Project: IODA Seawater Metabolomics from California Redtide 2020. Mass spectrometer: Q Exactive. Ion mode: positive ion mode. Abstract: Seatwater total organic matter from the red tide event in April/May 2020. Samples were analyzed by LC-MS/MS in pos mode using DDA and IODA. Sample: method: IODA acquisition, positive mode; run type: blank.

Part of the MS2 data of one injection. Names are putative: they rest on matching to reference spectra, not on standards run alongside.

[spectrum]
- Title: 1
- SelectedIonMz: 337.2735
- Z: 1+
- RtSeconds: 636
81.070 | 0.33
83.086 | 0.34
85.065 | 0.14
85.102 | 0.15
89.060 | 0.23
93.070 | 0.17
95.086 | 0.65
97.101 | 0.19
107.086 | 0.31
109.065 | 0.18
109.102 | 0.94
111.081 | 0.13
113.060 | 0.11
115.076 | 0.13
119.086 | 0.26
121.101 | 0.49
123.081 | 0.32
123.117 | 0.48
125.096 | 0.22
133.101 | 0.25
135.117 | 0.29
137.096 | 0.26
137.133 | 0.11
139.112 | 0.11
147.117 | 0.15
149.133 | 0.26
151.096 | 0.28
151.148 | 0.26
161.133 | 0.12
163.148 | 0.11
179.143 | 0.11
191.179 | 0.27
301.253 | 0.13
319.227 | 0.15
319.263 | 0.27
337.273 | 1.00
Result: Level 3: related to FA 20:2, with +CO (+27.9949 Da). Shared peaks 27, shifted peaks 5. Ion C21H37O3+, neutral C21H36O3. The formula is firmer than the structure.
Fragment ions: 81.070: C6H9+; 83.086: C6H11+; 85.065: C5H9O+; 85.102: C6H13+; 93.070: C7H9+; 95.086: C7H11+; 97.101: C7H13+; 107.086: C8H11+; 109.065: C7H9O+; 109.102: C8H13+; 111.081: C7H11O+; 113.060: C6H9O2+; 119.086: C9H11+; 123.117: C9H15+; 125.096: C8H13O+; 133.101: C10H13+; 135.117: C10H15+; 137.133: C10H17+; 139.112: C9H15O+; 147.117: C11H15+; 149.133: C11H17+; 151.148: C11H19+; 161.133: C12H17+; 163.148: C12H19+; 179.143: C12H19O+; 191.179: C14H23+; 301.253: C21H33O+; 319.263: C21H35O2+; 337.273: C21H37O3+ (precursor)

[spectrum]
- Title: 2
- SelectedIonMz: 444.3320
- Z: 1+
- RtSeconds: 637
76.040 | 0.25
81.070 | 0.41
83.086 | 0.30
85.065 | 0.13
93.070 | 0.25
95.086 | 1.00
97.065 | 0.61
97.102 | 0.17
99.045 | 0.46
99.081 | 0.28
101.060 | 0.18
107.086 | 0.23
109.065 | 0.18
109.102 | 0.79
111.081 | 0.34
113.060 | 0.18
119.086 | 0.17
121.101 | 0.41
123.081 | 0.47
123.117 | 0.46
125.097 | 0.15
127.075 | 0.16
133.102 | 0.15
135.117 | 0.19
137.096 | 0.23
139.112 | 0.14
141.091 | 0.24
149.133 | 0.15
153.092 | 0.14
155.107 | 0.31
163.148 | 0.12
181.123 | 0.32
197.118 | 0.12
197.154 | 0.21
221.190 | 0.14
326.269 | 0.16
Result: Composition C24H46NO6+; not identified further. (p = 0.94).
Fragment ions: 81.070: C6H9+; 83.086: C6H11+; 85.065: C5H9O+; 93.070: C7H9+; 95.086: C7H11+; 97.065: C6H9O+; 97.102: C7H13+; 99.045: C5H7O2+; 99.081: C6H11O+; 101.060: C5H9O2+; 107.086: C8H11+; 109.065: C7H9O+; 109.102: C8H13+; 111.081: C7H11O+; 113.060: C6H9O2+; 119.086: C9H11+; 123.117: C9H15+; 125.097: C8H13O+; 127.075: C7H11O2+; 133.102: C10H13+; 135.117: C10H15+; 139.112: C9H15O+; 141.091: C8H13O2+; 149.133: C11H17+; 153.092: C9H13O2+; 155.107: C9H15O2+; 163.148: C12H19+; 181.123: C11H17O2+; 197.118: C11H17O3+; 197.154: C12H21O2+; 221.190: C15H25O+; 326.269: C19H36NO3+

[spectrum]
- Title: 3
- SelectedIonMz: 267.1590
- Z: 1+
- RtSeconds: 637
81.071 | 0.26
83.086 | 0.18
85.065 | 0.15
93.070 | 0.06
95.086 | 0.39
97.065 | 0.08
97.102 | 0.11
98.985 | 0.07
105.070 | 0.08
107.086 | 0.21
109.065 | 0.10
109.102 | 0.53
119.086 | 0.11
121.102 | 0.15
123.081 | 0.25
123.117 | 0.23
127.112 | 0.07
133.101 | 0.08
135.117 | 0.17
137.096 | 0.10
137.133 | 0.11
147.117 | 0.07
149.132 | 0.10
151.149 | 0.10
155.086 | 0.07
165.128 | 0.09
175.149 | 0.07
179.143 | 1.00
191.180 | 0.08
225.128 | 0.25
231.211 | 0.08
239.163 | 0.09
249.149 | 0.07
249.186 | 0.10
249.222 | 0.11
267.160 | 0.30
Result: Composition C15H23O4+; not identified further. (p = 1.00).
Fragment ions: 81.071: C6H9+; 83.086: C6H11+; 85.065: C5H9O+; 93.070: C7H9+; 95.086: C7H11+; 97.065: C6H9O+; 97.102: C7H13+; 105.070: C8H9+; 107.086: C8H11+; 109.065: C7H9O+; 109.102: C8H13+; 119.086: C9H11+; 123.117: C9H15+; 127.112: C8H15O+; 133.101: C10H13+; 135.117: C10H15+; 137.133: C10H17+; 147.117: C11H15+; 149.132: C11H17+; 151.149: C11H19+; 155.086: C12H11+; 165.128: C11H17O+; 175.149: C13H19+; 179.143: C12H19O+; 239.163: C14H23O3+; 249.149: C15H21O3+; 267.160: C15H23O4+ (precursor)

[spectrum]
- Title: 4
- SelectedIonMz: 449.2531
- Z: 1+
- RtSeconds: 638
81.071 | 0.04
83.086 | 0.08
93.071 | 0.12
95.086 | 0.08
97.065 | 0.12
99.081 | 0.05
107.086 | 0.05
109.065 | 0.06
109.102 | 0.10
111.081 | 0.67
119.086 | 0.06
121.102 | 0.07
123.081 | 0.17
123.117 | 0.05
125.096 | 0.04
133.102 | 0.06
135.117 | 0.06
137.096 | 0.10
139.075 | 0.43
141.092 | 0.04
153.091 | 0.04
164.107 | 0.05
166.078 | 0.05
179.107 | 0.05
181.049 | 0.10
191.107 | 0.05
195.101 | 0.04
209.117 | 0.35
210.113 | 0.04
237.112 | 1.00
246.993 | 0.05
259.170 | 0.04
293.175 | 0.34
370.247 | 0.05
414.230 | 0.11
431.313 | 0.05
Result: Composition C25H37O7+; not identified further. (p = 0.97).
Fragment ions: 81.071: C6H9+; 83.086: C6H11+; 93.071: C7H9+; 95.086: C7H11+; 97.065: C6H9O+; 99.081: C6H11O+; 107.086: C8H11+; 109.065: C7H9O+; 109.102: C8H13+; 111.081: C7H11O+; 119.086: C9H11+; 123.117: C9H15+; 125.096: C8H13O+; 133.102: C10H13+; 135.117: C10H15+; 139.075: C8H11O2+; 141.092: C8H13O2+; 153.091: C9H13O2+; 179.107: C11H15O2+; 181.049: C9H9O4+; 191.107: C12H15O2+; 195.101: C11H15O3+; 209.117: C12H17O3+; 237.112: C13H17O4+; 259.170: C17H23O2+; 293.175: C17H25O4+

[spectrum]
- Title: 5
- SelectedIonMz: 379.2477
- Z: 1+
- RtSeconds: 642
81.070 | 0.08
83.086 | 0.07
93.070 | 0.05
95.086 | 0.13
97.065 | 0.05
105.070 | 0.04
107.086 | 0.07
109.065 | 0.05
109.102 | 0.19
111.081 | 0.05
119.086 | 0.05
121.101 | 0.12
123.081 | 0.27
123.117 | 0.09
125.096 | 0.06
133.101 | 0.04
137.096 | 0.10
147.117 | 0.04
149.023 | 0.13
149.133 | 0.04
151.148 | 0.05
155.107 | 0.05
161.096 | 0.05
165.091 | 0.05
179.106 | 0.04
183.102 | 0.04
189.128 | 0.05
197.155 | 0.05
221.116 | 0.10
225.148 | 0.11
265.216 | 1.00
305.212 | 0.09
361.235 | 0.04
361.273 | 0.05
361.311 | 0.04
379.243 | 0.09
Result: Composition C22H35O5+; not identified further. (p = 1.00).
Fragment ions: 81.070: C6H9+; 83.086: C6H11+; 93.070: C7H9+; 95.086: C7H11+; 97.065: C6H9O+; 107.086: C8H11+; 109.065: C7H9O+; 109.102: C8H13+; 111.081: C7H11O+; 119.086: C9H11+; 123.117: C9H15+; 125.096: C8H13O+; 133.101: C10H13+; 147.117: C11H15+; 149.023: C8H5O3+; 149.133: C11H17+; 151.148: C11H19+; 155.107: C9H15O2+; 161.096: C11H13O+; 165.091: C10H13O2+; 179.106: C11H15O2+; 183.102: C10H15O3+; 189.128: C13H17O+; 197.155: C12H21O2+; 225.148: C13H21O3+; 265.216: C17H29O2+; 305.212: C19H29O3+

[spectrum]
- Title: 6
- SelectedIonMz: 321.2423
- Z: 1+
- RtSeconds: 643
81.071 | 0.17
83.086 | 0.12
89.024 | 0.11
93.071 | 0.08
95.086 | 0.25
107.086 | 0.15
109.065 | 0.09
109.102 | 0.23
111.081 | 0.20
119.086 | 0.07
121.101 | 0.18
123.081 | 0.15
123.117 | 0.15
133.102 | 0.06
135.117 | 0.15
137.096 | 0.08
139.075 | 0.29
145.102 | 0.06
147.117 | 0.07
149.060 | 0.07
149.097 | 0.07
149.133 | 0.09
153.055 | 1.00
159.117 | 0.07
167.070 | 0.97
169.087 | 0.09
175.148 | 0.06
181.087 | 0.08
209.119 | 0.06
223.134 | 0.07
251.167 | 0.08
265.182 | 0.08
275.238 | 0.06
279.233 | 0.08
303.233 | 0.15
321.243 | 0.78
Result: Composition C20H33O3+; not identified further. (p = 1.00).
Fragment ions: 81.071: C6H9+; 83.086: C6H11+; 89.024: C3H5O3+; 93.071: C7H9+; 95.086: C7H11+; 107.086: C8H11+; 109.065: C7H9O+; 109.102: C8H13+; 111.081: C7H11O+; 119.086: C9H11+; 123.117: C9H15+; 133.102: C10H13+; 135.117: C10H15+; 139.075: C8H11O2+; 145.102: C11H13+; 147.117: C11H15+; 149.060: C9H9O2+; 149.097: C10H13O+; 149.133: C11H17+; 153.055: C8H9O3+; 159.117: C12H15+; 167.070: C9H11O3+; 169.087: C9H13O3+; 175.148: C13H19+; 181.087: C10H13O3+; 209.119: C12H17O3+; 223.134: C13H19O3+; 265.182: C16H25O3+; 275.238: C19H31O+; 279.233: C18H31O2+; 303.233: C20H31O2+; 321.243: C20H33O3+ (precursor)

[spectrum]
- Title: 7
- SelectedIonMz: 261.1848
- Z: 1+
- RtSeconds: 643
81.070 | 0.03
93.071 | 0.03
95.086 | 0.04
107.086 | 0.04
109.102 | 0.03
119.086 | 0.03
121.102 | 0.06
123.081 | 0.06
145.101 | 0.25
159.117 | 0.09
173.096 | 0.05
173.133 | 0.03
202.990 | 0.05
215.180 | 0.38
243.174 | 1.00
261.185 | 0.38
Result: Composition C17H25O2+; not identified further. (p = 0.99).
Fragment ions: 145.101: C11H13+; 159.117: C12H15+; 173.096: C12H13O+; 215.180: C16H23+; 243.174: C17H23O+; 261.185: C17H25O2+ (precursor)

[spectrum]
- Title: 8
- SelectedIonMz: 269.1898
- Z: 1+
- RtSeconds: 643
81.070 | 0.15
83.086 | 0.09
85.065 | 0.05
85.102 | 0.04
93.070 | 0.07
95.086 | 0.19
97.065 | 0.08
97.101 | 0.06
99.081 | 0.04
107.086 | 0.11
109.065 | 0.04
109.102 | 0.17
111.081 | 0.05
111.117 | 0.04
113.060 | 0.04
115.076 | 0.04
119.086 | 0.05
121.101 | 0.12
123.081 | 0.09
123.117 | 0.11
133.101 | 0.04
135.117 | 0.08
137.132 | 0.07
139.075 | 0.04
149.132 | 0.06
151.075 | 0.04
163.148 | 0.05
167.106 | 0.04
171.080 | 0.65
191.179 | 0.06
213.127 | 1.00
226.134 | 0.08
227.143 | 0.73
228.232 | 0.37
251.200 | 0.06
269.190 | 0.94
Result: Composition C19H25O+; not identified further. (p = 0.99).
Fragment ions: 81.070: C6H9+; 83.086: C6H11+; 85.065: C5H9O+; 93.070: C7H9+; 95.086: C7H11+; 97.065: C6H9O+; 97.101: C7H13+; 99.081: C6H11O+; 107.086: C8H11+; 109.065: C7H9O+; 109.102: C8H13+; 111.081: C7H11O+; 111.117: C8H15+; 119.086: C9H11+; 123.117: C9H15+; 133.101: C10H13+; 135.117: C10H15+; 137.132: C10H17+; 149.132: C11H17+; 163.148: C12H19+; 171.080: C12H11O+; 213.127: C15H17O+; 227.143: C16H19O+; 269.190: C19H25O+ (precursor)
Structure candidates for C19H24O [M+H]+, most likely first: CC1CCCC2(C)C1=CC(=O)c1cc(C(C)C)ccc12 (10%); not listed (90%)

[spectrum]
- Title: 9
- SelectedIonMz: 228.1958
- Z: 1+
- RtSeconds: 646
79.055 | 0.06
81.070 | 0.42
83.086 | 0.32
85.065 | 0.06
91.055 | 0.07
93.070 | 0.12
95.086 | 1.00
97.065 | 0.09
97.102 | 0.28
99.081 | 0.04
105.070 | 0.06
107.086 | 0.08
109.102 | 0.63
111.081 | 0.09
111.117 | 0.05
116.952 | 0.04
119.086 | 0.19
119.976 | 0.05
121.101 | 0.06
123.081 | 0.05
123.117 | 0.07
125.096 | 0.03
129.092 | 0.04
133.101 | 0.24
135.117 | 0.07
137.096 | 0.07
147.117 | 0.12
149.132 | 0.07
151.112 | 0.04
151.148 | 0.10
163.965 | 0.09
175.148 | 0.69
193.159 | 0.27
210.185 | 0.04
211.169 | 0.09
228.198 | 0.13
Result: Composition C13H26NO2+; not identified further. Class: Fatty Acyls. (p = 1.00).
Fragment ions: 79.055: C6H7+; 81.070: C6H9+; 83.086: C6H11+; 85.065: C5H9O+; 91.055: C7H7+; 93.070: C7H9+; 95.086: C7H11+; 97.065: C6H9O+; 97.102: C7H13+; 105.070: C8H9+; 107.086: C8H11+; 109.102: C8H13+; 111.081: C7H11O+; 111.117: C8H15+; 119.086: C9H11+; 123.117: C9H15+; 129.092: C7H13O2+; 133.101: C10H13+; 135.117: C10H15+; 147.117: C11H15+; 149.132: C11H17+; 151.112: C10H15O+; 151.148: C11H19+; 175.148: C13H19+; 193.159: C13H21O+; 211.169: C13H23O2+; 228.198: C13H26NO2+ (precursor)

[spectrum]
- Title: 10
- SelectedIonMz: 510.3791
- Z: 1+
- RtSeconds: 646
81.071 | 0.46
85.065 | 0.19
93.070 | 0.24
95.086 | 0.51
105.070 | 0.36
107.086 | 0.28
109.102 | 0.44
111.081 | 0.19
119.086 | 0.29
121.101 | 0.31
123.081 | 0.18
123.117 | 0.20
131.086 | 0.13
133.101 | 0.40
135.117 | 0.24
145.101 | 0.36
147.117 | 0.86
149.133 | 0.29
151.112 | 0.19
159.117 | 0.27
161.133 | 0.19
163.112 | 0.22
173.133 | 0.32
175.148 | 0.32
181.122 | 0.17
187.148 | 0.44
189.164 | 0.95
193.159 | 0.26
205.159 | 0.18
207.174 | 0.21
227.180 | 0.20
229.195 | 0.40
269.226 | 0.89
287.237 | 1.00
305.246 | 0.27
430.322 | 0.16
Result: Composition C29H52NO6+; not identified further. (p = 0.98).
Fragment ions: 81.071: C6H9+; 85.065: C5H9O+; 93.070: C7H9+; 95.086: C7H11+; 105.070: C8H9+; 107.086: C8H11+; 109.102: C8H13+; 111.081: C7H11O+; 119.086: C9H11+; 123.117: C9H15+; 131.086: C10H11+; 133.101: C10H13+; 135.117: C10H15+; 145.101: C11H13+; 147.117: C11H15+; 149.133: C11H17+; 151.112: C10H15O+; 159.117: C12H15+; 161.133: C12H17+; 163.112: C11H15O+; 173.133: C13H17+; 175.148: C13H19+; 181.122: C11H17O2+; 187.148: C14H19+; 189.164: C14H21+; 193.159: C13H21O+; 205.159: C14H21O+; 207.174: C14H23O+; 227.180: C17H23+; 229.195: C17H25+; 269.226: C20H29+; 287.237: C20H31O+

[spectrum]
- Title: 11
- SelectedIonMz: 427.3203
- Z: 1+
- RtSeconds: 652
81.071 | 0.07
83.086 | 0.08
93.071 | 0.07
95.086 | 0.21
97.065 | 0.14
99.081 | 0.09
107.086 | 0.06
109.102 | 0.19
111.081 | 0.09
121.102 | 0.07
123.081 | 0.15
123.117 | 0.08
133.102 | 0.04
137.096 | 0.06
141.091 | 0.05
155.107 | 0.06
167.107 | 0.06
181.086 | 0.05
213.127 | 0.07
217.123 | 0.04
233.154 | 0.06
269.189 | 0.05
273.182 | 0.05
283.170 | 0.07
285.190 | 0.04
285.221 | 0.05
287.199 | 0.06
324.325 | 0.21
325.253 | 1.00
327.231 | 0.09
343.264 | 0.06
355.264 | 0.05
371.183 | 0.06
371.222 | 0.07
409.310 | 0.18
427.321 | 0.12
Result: Composition C28H43O3+; not identified further. (p = 0.99).
Fragment ions: 81.071: C6H9+; 83.086: C6H11+; 93.071: C7H9+; 95.086: C7H11+; 97.065: C6H9O+; 99.081: C6H11O+; 107.086: C8H11+; 109.102: C8H13+; 111.081: C7H11O+; 123.117: C9H15+; 133.102: C10H13+; 141.091: C8H13O2+; 155.107: C9H15O2+; 167.107: C10H15O2+; 181.086: C10H13O3+; 213.127: C15H17O+; 217.123: C14H17O2+; 233.154: C15H21O2+; 283.170: C19H23O2+; 285.221: C20H29O+; 325.253: C23H33O+; 327.231: C22H31O2+; 343.264: C23H35O2+; 355.264: C24H35O2+; 409.310: C28H41O2+; 427.321: C28H43O3+ (precursor)

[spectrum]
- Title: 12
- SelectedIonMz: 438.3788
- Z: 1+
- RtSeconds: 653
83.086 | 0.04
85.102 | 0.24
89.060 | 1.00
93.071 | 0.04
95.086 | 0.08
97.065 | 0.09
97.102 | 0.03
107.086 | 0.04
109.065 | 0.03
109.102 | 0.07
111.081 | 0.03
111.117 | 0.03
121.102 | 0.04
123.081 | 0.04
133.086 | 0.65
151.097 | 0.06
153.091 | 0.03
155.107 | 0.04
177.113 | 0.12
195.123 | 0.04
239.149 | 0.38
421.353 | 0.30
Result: Likely formula C23H48O6 ([M+NH4]+, ion C23H52NO6+). Class: Organooxygen compounds. (p = 0.96).
Fragment ions: 83.086: C6H11+; 85.102: C6H13+; 93.071: C7H9+; 95.086: C7H11+; 97.065: C6H9O+; 109.102: C8H13+; 151.097: C6H15O4+; 195.123: C8H19O5+; 239.149: C10H23O6+; 421.353: C23H49O6+
Structure candidates for C23H48O6 [M+NH4]+, most likely first: 2-[2-[2-[2-(2-tridecoxyethoxy)ethoxy]ethoxy]ethoxy]ethanol, CCCCCCCCCCCCCOCCOCCOCCOCCOCCO (30%); not listed (70%)

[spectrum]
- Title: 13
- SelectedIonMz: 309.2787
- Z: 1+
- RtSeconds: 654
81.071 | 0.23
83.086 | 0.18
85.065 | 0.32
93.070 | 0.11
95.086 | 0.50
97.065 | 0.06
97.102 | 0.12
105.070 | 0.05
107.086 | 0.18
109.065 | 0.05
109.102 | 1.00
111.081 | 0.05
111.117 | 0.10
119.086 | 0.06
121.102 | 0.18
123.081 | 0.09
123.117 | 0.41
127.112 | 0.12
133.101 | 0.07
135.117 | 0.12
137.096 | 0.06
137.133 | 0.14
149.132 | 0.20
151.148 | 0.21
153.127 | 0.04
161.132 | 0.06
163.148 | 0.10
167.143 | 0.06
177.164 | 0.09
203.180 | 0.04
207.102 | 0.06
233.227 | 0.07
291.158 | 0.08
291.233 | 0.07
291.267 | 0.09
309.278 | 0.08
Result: Likely formula C20H36O2 ([M+H]+, ion C20H37O2+). (p = 0.95).
Fragment ions: 81.071: C6H9+; 83.086: C6H11+; 85.065: C5H9O+; 93.070: C7H9+; 95.086: C7H11+; 97.065: C6H9O+; 97.102: C7H13+; 105.070: C8H9+; 107.086: C8H11+; 109.065: C7H9O+; 109.102: C8H13+; 111.081: C7H11O+; 111.117: C8H15+; 119.086: C9H11+; 123.117: C9H15+; 127.112: C8H15O+; 133.101: C10H13+; 135.117: C10H15+; 137.133: C10H17+; 149.132: C11H17+; 151.148: C11H19+; 153.127: C10H17O+; 161.132: C12H17+; 163.148: C12H19+; 167.143: C11H19O+; 177.164: C13H21+; 233.227: C17H29+; 309.278: C20H37O2+ (precursor)

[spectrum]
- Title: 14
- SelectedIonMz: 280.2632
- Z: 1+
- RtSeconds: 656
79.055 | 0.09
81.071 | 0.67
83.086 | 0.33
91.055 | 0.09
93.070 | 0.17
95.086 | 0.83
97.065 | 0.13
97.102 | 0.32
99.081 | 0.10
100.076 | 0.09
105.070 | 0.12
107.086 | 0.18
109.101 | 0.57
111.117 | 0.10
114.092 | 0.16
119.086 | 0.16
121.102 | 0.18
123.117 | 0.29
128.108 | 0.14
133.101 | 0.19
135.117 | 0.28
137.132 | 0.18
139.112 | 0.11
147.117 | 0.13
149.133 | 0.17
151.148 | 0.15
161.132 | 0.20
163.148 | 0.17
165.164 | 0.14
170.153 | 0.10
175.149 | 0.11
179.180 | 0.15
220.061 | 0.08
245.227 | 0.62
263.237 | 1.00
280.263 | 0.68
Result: Composition C18H34NO+; not identified further. Class: Fatty Acyls. (p = 1.00).
Fragment ions: 79.055: C6H7+; 81.071: C6H9+; 83.086: C6H11+; 91.055: C7H7+; 93.070: C7H9+; 95.086: C7H11+; 97.065: C6H9O+; 97.102: C7H13+; 99.081: C6H11O+; 100.076: C5H10NO+; 105.070: C8H9+; 107.086: C8H11+; 109.101: C8H13+; 111.117: C8H15+; 114.092: C6H12NO+; 119.086: C9H11+; 123.117: C9H15+; 128.108: C7H14NO+; 133.101: C10H13+; 135.117: C10H15+; 137.132: C10H17+; 139.112: C9H15O+; 147.117: C11H15+; 149.133: C11H17+; 151.148: C11H19+; 163.148: C12H19+; 165.164: C12H21+; 170.153: C10H20NO+; 179.180: C13H23+; 245.227: C18H29+; 263.237: C18H31O+; 280.263: C18H34NO+ (precursor)

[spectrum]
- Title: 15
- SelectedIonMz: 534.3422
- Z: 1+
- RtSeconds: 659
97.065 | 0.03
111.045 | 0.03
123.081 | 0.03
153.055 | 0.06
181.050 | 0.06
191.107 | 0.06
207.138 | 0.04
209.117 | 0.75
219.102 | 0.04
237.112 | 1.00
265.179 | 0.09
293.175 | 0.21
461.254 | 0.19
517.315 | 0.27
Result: Likely formula C30H44O7 ([M+NH4]+, ion C30H48NO7+). (p = 0.93).
Fragment ions: 153.055: C8H9O3+; 181.050: C9H9O4+; 191.107: C12H15O2+; 209.117: C12H17O3+; 237.112: C13H17O4+; 265.179: C16H25O3+; 293.175: C17H25O4+; 461.254: C26H37O7+; 517.315: C30H45O7+

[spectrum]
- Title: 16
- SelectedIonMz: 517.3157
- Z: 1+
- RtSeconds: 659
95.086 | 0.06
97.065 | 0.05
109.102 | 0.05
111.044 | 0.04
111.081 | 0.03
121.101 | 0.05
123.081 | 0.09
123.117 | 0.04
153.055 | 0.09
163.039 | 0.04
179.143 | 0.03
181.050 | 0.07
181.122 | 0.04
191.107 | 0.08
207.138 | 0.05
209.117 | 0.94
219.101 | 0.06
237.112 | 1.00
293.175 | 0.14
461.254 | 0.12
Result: Composition C30H45O7+; not identified further. (p = 0.99).
Fragment ions: 95.086: C7H11+; 97.065: C6H9O+; 109.102: C8H13+; 111.044: C6H7O2+; 123.117: C9H15+; 153.055: C8H9O3+; 163.039: C9H7O3+; 181.050: C9H9O4+; 191.107: C12H15O2+; 207.138: C13H19O2+; 209.117: C12H17O3+; 237.112: C13H17O4+; 293.175: C17H25O4+; 461.254: C26H37O7+

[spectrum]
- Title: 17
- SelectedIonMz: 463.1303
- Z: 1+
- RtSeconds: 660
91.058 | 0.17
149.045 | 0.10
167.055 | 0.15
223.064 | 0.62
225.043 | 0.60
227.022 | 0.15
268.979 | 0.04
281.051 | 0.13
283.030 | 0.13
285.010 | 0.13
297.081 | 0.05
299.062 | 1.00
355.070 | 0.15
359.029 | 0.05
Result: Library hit: CC1CN(c2ccc(OC(F)(F)F)cc2)CC(C)N1S(=O)(=O)c1cccc2c1CC(C(=O)O)C2; C23H25F3N2O5S; [M+H-2H2O]+.
Fragment ions: 91.058: C4H11S+; 359.029: C17H9F2N2O3S+

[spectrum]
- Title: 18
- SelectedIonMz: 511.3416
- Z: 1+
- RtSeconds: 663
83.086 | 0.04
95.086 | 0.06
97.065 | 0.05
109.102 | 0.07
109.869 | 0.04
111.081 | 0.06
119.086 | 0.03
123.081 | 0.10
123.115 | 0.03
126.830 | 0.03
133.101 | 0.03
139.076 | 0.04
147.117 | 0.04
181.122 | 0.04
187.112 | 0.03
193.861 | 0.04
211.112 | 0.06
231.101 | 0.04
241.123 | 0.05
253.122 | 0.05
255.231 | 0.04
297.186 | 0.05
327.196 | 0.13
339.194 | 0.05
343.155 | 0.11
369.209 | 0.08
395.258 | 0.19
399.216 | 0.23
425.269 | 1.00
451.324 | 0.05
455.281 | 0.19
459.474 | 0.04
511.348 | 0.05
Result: Composition C32H47O5+; not identified further. (p = 0.96).
Fragment ions: 83.086: C6H11+; 95.086: C7H11+; 97.065: C6H9O+; 109.102: C8H13+; 111.081: C7H11O+; 139.076: C8H11O2+; 211.112: C15H15O+; 231.101: C14H15O3+; 241.123: C16H17O2+; 253.122: C17H17O2+; 255.231: C16H31O2+; 297.186: C20H25O2+; 327.196: C21H27O3+; 339.194: C22H27O3+; 343.155: C20H23O5+; 369.209: C23H29O4+; 395.258: C26H35O3+; 399.216: C24H31O5+; 425.269: C27H37O4+; 451.324: C30H43O3+; 455.281: C28H39O5+; 511.348: C32H47O5+ (precursor)
